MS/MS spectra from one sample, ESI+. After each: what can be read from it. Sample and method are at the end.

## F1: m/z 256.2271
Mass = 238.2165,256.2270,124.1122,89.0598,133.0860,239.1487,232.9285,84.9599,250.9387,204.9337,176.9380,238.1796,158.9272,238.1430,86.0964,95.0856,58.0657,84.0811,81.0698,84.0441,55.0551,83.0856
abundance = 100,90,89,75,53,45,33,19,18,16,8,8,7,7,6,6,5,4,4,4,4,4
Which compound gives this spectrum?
The ion is C15H30NO2+. (p = 0.99). Retention time: 146 s.
Assigned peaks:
256.2270 precursor
238.2165 C15H28NO+ loss of H2O
124.1122 C8H14N+ loss of C7H16O2
95.0856 C7H11+ loss of C8H19NO2
86.0964 C5H12N+ loss of C10H18O2
84.0811 C5H10N+ loss of C10H20O2
81.0698 C6H9+ loss of C9H21NO2
58.0657 C3H8N+ loss of C12H22O2

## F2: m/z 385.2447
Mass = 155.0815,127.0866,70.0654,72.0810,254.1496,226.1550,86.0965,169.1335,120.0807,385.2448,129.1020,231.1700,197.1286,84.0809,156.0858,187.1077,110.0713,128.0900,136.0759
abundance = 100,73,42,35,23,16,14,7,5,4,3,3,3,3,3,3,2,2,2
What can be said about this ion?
C18H33N4O5+; most likely C18H32N4O5 as [M+H]+. No structure assigned. Class: Polypeptides. (p = 0.97). Retention time: 110 s.
Assigned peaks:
385.2448 precursor
254.1496 C12H20N3O3+ loss of C6H13NO2
226.1550 C11H20N3O2+ loss of C7H13NO3
169.1335 C9H17N2O+
155.0815 C7H11N2O2+
127.0866 C6H11N2O+
120.0807 C8H10N+
86.0965 C5H12N+
72.0810 C4H10N+
70.0654 C4H8N+
Ranked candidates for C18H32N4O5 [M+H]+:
CC(C)CC(NC(=O)C(NC(=O)CNC(=O)C1CCCN1)C(C)C)C(=O)O (in silico) 0.10
CCC(C)C(NC(=O)C(NC(=O)CNC(=O)C1CCCN1)C(C)C)C(=O)O (in silico) 0.07
none of these 0.83

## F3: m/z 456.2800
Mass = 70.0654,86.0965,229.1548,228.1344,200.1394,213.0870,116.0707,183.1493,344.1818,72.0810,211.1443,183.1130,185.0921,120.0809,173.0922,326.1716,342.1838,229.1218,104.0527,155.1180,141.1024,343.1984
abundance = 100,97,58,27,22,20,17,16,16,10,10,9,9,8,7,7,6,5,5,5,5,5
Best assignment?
C21H38N5O6+; most likely C21H37N5O6 as [M+H]+. No structure assigned. Class: Polypeptides. (p = 0.96). Retention time: 124 s.
Assigned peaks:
344.1818 C15H26N3O6+ loss of C6H12N2
343.1984 C15H27N4O5+ loss of C6H11NO
326.1716 C15H24N3O5+ loss of C6H14N2O
229.1548 C11H21N2O3+
229.1218 C15H17O2+
228.1344 C10H18N3O3+
213.0870 C9H13N2O4+
211.1443 C11H19N2O2+
200.1394 C9H18N3O2+
185.0921 C8H13N2O3+
183.1493 C10H19N2O+
183.1130 C9H15N2O2+
173.0922 C7H13N2O3+
155.1180 C8H15N2O+
141.1024 C7H13N2O+
120.0809 C8H10N+
116.0707 C5H10NO2+
86.0965 C5H12N+
72.0810 C4H10N+
70.0654 C4H8N+

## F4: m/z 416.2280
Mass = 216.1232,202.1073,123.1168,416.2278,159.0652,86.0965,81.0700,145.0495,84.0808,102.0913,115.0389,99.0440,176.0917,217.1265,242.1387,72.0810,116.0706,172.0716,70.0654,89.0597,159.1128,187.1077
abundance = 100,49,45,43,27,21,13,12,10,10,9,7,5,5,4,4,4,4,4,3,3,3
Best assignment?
C20H34NO8+; most likely C20H33NO8 as [M+H]+. No structure assigned. (p = 0.94). Retention time: 114 s.
Assigned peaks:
416.2278 precursor
242.1387 C12H20NO4+ loss of C8H14O4
216.1232 C10H18NO4+
202.1073 C9H16NO4+
176.0917 C7H14NO4+
159.0652 C7H11O4+
145.0495 C6H9O4+
123.1168 C9H15+
116.0706 C5H10NO2+
115.0389 C5H7O3+
102.0913 C5H12NO+
99.0440 C5H7O2+
86.0965 C5H12N+
84.0808 C5H10N+
81.0700 C6H9+
72.0810 C4H10N+

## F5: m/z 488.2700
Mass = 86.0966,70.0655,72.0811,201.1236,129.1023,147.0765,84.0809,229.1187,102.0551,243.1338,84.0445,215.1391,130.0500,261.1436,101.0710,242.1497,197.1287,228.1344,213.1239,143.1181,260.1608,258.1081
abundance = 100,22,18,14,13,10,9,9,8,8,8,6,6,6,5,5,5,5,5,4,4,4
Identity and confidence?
The ion is C21H38N5O8+. (p = 0.97). Retention time: 106 s.
Assigned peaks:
261.1436 C11H21N2O5+
260.1608 C11H22N3O4+
258.1081 C10H16N3O5+
243.1338 C11H19N2O4+
242.1497 C11H20N3O3+
229.1187 C10H17N2O4+
228.1344 C10H18N3O3+
215.1391 C10H19N2O3+
213.1239 C10H17N2O3+
201.1236 C9H17N2O3+
197.1287 C10H17N2O2+
147.0765 C5H11N2O3+
143.1181 C7H15N2O+
130.0500 C5H8NO3+
129.1023 C6H13N2O+
102.0551 C4H8NO2+
101.0710 C4H9N2O+
86.0966 C5H12N+
84.0809 C5H10N+
84.0445 C4H6NO+
72.0811 C4H10N+
70.0655 C4H8N+

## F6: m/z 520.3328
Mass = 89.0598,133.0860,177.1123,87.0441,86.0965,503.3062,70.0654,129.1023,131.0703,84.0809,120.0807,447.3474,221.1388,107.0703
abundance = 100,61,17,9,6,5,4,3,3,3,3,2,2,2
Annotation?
The ion is C22H50NO12+. Class: Organooxygen compounds. (p = 0.98). Retention time: 123 s.
Assigned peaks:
503.3062 C22H47O12+ loss of NH3
177.1123 C8H17O4+
133.0860 C6H13O3+
89.0598 C4H9O2+
87.0441 C4H7O2+

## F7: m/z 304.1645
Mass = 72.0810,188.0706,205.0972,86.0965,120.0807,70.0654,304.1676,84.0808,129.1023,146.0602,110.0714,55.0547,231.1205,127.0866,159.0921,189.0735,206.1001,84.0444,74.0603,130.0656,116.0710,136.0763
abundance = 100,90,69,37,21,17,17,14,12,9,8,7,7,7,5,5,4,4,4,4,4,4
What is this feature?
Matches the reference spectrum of Val-trp. Formula C16H21N3O3, ion [M+H]+, structure CC(C)C(N)C(=O)NC(Cc1c[nH]c2ccccc12)C(=O)O. Compound class: Organic acids and derivatives > Carboxylic acids and derivatives. Retention time: 107 s.
Assigned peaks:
304.1676 precursor
205.0972 C11H13N2O2+ (*NC(Cc1c[nH]c2ccccc12)C(=O)O)
188.0706 C11H10NO2+ (*C(Cc1c[nH]c2ccccc12)C(=O)O)
159.0921 C10H11N2+ tryptophan immonium
146.0602 C9H8NO+ loss of C7H14N2O2
136.0763 C8H10NO+ loss of C8H12N2O2
130.0656 C9H8N+ indolylmethyl (quinolinium)
129.1023 C6H13N2O+ loss of C10H9NO2
127.0866 C6H11N2O+ loss of C10H11NO2
120.0807 C8H10N+ loss of C8H12N2O3
116.0710 C5H10NO2+ loss of C11H12N2O
110.0714 C5H8N3+ loss of C11H14O3
86.0965 C5H12N+
84.0808 C5H10N+
84.0444 C4H6NO+
74.0603 C3H8NO+
72.0810 C4H10N+ valine immonium
70.0654 C4H8N+
55.0547 C4H7+

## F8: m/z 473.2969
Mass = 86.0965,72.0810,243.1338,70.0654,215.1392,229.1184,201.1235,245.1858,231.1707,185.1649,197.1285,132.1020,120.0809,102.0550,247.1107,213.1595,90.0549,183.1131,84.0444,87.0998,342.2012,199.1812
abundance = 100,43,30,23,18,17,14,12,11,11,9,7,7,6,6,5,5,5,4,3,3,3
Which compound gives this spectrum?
C22H41N4O7+; most likely C22H40N4O7 as [M+H]+. No structure assigned. (p = 0.99). Retention time: 128 s.
Assigned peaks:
245.1858 C12H25N2O3+
243.1338 C11H19N2O4+
231.1707 C11H23N2O3+
229.1184 C10H17N2O4+
215.1392 C10H19N2O3+
213.1595 C11H21N2O2+
201.1235 C9H17N2O3+
197.1285 C10H17N2O2+
185.1649 C10H21N2O+
183.1131 C9H15N2O2+
132.1020 C6H14NO2+
120.0809 C8H10N+
102.0550 C4H8NO2+
90.0549 C3H8NO2+
86.0965 C5H12N+
72.0810 C4H10N+
70.0654 C4H8N+

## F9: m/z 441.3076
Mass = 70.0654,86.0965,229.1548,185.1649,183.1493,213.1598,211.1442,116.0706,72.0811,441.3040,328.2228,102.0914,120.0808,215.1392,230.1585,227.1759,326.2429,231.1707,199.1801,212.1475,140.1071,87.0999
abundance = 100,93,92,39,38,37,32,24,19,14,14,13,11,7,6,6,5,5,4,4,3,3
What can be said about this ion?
C22H41N4O5+; most likely C22H40N4O5 as [M+H]+. No structure assigned. Class: Polypeptides. (p = 0.98). Retention time: 130 s.
Assigned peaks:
441.3040 precursor
328.2228 C16H30N3O4+ loss of C6H11NO
326.2429 C17H32N3O3+ loss of C5H9NO2
231.1707 C11H23N2O3+
229.1548 C11H21N2O3+
227.1759 C12H23N2O2+
215.1392 C10H19N2O3+
213.1598 C11H21N2O2+
211.1442 C11H19N2O2+
199.1801 C11H23N2O+
185.1649 C10H21N2O+
183.1493 C10H19N2O+
120.0808 C8H10N+
116.0706 C5H10NO2+
102.0914 C5H12NO+
86.0965 C5H12N+
72.0811 C4H10N+
70.0654 C4H8N+

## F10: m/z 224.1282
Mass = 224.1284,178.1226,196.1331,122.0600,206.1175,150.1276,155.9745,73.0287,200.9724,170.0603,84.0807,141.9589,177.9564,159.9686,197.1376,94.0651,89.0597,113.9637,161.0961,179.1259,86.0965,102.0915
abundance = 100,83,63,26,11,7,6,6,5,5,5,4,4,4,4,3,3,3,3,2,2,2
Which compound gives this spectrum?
The ion is C12H18NO3+. (p = 1.00). Retention time: 120 s.
Assigned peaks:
224.1284 precursor
206.1175 C12H16NO2+ loss of H2O
196.1331 C11H18NO2+ loss of CO
178.1226 C11H16NO+ loss of CH2O2
150.1276 C10H16N+ loss of C2H2O3
122.0600 C7H8NO+ loss of C5H10O2
84.0807 C5H10N+ loss of C7H8O3
73.0287 C3H5O2+ loss of C9H13NO

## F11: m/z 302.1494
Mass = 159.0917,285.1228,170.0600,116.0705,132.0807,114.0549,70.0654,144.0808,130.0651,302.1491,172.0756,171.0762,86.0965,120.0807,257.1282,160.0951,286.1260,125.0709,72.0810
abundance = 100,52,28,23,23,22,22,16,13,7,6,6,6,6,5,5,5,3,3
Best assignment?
Formula C16H19N3O3, ion [M+H]+. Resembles trp-pro (NC(Cc1c[nH]c2ccccc12)C(=O)N1CCCC1C(=O)O) but not peak for peak; possibly an isomer. (Organic acids and derivatives > Carboxylic acids and derivatives). Retention time: 110 s.
Assigned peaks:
302.1491 precursor
285.1228 C16H17N2O3+ loss of NH3
257.1282 C15H17N2O2+ loss of CH3NO
170.0600 C11H8NO+ loss of C5H12N2O2
159.0917 C10H11N2+ loss of C6H9NO3
144.0808 C10H10N+ loss of C6H10N2O3
132.0807 C9H10N+ loss of C7H10N2O3

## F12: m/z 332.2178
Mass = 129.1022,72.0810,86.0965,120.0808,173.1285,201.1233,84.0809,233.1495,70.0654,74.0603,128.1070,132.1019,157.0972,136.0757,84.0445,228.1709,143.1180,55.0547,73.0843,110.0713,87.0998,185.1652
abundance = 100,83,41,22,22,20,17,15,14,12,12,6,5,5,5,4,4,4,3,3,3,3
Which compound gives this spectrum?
C15H30N3O5+; most likely C15H29N3O5 as [M+H]+. No structure assigned. (p = 0.96). Retention time: 107 s.
Assigned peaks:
233.1495 C10H21N2O4+ loss of C5H9NO
228.1709 C11H22N3O2+ loss of C4H8O3
201.1233 C9H17N2O3+ loss of C6H13NO2
173.1285 C8H17N2O2+ loss of C7H13NO3
157.0972 C7H13N2O2+ loss of C8H17NO3
143.1180 C7H15N2O+ loss of C8H15NO4
136.0757 C8H10NO+ loss of C7H20N2O4
132.1019 C6H14NO2+
129.1022 C6H13N2O+
128.1070 C7H14NO+
120.0808 C8H10N+
86.0965 C5H12N+
84.0809 C5H10N+
84.0445 C4H6NO+
74.0603 C3H8NO+
72.0810 C4H10N+
70.0654 C4H8N+
Ranked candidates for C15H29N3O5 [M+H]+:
Thr-Val-Leu, CC(C)CC(NC(=O)C(NC(=O)C(N)C(C)O)C(C)C)C(=O)O 0.08
Val-Thr-Ile, CCC(C)C(NC(=O)C(NC(=O)C(N)C(C)C)C(C)O)C(=O)O 0.03
none of these 0.89

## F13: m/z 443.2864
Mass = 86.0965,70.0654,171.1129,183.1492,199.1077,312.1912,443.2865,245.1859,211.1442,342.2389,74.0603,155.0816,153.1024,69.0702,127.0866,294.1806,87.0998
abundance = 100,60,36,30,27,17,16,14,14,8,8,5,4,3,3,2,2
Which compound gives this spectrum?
C21H39N4O6+; most likely C21H38N4O6 as [M+H]+. No structure assigned. (p = 0.97). Retention time: 122 s.
Assigned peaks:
443.2865 precursor
342.2389 C17H32N3O4+ loss of C4H7NO2
312.1912 C15H26N3O4+ loss of C6H13NO2
245.1859 C12H25N2O3+ loss of C9H14N2O3
211.1442 C11H19N2O2+
199.1077 C9H15N2O3+
183.1492 C10H19N2O+
171.1129 C8H15N2O2+
155.0816 C7H11N2O2+
86.0965 C5H12N+
74.0603 C3H8NO+
70.0654 C4H8N+

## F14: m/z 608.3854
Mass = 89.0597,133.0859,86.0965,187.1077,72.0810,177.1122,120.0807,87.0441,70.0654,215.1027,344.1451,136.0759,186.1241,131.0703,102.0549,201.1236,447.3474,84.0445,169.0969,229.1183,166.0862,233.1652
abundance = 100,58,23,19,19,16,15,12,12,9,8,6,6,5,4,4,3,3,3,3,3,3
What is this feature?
The ion is C26H58NO14+. Class: Organooxygen compounds. (p = 0.99). Retention time: 130 s.
Assigned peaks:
177.1122 C8H17O4+
133.0859 C6H13O3+
131.0703 C6H11O3+
89.0597 C4H9O2+
87.0441 C4H7O2+

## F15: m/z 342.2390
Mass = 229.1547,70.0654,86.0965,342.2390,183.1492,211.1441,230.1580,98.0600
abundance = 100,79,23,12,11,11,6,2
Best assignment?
Level 2: diprotin A | C17H31N3O4 | [M+H]+ | C1CC(C(=O)NC(C(=O)O)C(C)CC)N(C(=O)C(N)C(C)CC)C1 Isomers are not excluded. Compound class: Carboxylic acids and derivatives. Retention time: 117 s.
Assigned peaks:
342.2390 precursor
229.1547 C11H21N2O3+ loss of C6H11NO
211.1441 C11H19N2O2+ loss of C6H13NO2
183.1492 C10H19N2O+ loss of C7H13NO3
98.0600 C5H8NO+
86.0965 C5H12N+
70.0654 C4H8N+

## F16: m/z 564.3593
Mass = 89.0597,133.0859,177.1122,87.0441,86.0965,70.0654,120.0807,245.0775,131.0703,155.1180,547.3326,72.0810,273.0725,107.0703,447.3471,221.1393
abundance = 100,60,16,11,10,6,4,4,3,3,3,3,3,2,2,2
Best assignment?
The ion is C24H54NO13+. Class: Organooxygen compounds. (p = 1.00). Retention time: 126 s.
Assigned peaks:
177.1122 C8H17O4+
133.0859 C6H13O3+
89.0597 C4H9O2+
87.0441 C4H7O2+

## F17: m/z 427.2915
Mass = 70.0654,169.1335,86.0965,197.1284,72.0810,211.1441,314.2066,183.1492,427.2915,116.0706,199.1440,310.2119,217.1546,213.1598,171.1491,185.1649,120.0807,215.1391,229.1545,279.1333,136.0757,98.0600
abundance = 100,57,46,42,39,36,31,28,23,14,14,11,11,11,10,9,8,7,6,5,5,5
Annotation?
C21H39N4O5+; most likely C21H38N4O5 as [M+H]+. No structure assigned. (p = 0.98). Retention time: 121 s.
Assigned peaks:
427.2915 precursor
314.2066 C15H28N3O4+ loss of C6H11NO
310.2119 C16H28N3O3+ loss of C5H11NO2
229.1545 C11H21N2O3+ loss of C10H18N2O2
217.1546 C10H21N2O3+
215.1391 C10H19N2O3+
213.1598 C11H21N2O2+
211.1441 C11H19N2O2+
199.1440 C10H19N2O2+
197.1284 C10H17N2O2+
185.1649 C10H21N2O+
183.1492 C10H19N2O+
171.1491 C9H19N2O+
169.1335 C9H17N2O+
136.0757 C8H10NO+
120.0807 C8H10N+
116.0706 C5H10NO2+
98.0600 C5H8NO+
86.0965 C5H12N+
72.0810 C4H10N+
70.0654 C4H8N+

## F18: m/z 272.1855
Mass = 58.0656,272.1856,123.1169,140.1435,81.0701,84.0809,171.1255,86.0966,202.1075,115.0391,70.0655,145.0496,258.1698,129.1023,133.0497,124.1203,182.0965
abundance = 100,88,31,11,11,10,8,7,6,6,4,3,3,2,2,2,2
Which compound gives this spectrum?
C14H26NO4+; most likely C14H25NO4 as [M+H]+. No structure assigned. Class: Fatty Acyls. (p = 0.96). Retention time: 102 s.
Assigned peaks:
272.1856 precursor
202.1075 C9H16NO4+ loss of C5H10
140.1435 C9H18N+ loss of C5H8O4
123.1169 C9H15+ loss of C5H11NO4
115.0391 C5H7O3+ loss of C9H19NO
86.0966 C5H12N+ loss of C9H14O4
84.0809 C5H10N+ loss of C9H16O4
81.0701 C6H9+ loss of C8H17NO4
58.0656 C3H8N+
Ranked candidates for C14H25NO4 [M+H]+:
COC(=O)CCC(=O)OC1CC(C)(C)NC(C)(C)C1 0.25
CC1(C)CC(OC(=O)CCCC(=O)O)CC(C)(C)N1 0.23
CC(CC(=O)OC1CC(C)(C)NC(C)(C)C1)C(=O)O 0.04
none of these 0.48

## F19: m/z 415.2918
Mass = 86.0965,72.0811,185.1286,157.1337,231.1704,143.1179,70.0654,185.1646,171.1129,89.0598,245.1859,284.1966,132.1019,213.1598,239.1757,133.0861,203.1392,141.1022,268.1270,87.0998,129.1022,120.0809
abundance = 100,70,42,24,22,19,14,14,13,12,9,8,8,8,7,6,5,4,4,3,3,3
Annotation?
C20H39N4O5+; most likely C20H38N4O5 as [M+H]+. No structure assigned. Class: Polypeptides. (p = 0.96). Retention time: 128 s.
Assigned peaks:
284.1966 C14H26N3O3+ loss of C6H13NO2
245.1859 C12H25N2O3+ loss of C8H14N2O2
239.1757 C13H23N2O2+ loss of C7H16N2O3
231.1704 C11H23N2O3+ loss of C9H16N2O2
213.1598 C11H21N2O2+
203.1392 C9H19N2O3+
185.1646 C10H21N2O+
185.1286 C9H17N2O2+
171.1129 C8H15N2O2+
157.1337 C8H17N2O+
143.1179 C7H15N2O+
141.1022 C7H13N2O+
132.1019 C6H14NO2+
86.0965 C5H12N+
72.0811 C4H10N+
70.0654 C4H8N+
Ranked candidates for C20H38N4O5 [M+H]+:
CCC(C)C(NC(=O)C(NC(=O)C(NC(=O)C(C)N)C(C)CC)C(C)C)C(=O)O (in silico) 0.07
CCC(C)C(NC(=O)C(C)N)C(=O)NC(C(=O)NC(CC(C)C)C(=O)O)C(C)C (in silico) 0.03
none of these 0.90

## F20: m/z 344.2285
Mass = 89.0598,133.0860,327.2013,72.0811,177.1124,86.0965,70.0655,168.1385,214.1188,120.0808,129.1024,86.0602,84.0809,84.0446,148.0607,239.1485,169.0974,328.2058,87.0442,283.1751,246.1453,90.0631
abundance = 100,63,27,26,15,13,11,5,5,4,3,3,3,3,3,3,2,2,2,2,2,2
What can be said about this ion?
The ion is C14H34NO8+. Class: Organooxygen compounds. (p = 1.00). Retention time: 101 s.
Assigned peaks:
327.2013 C14H31O8+ loss of NH3
177.1124 C8H17O4+ loss of C6H17NO4
168.1385 C10H18NO+ loss of C4H16O7
133.0860 C6H13O3+
89.0598 C4H9O2+

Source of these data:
Source given for the study: environmental samples
Acquired on: Q Exactive
Preparation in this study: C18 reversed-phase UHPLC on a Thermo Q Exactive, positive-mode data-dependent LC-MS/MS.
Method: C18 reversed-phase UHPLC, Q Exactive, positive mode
Title: EMP 500 Metabolomics
Keywords: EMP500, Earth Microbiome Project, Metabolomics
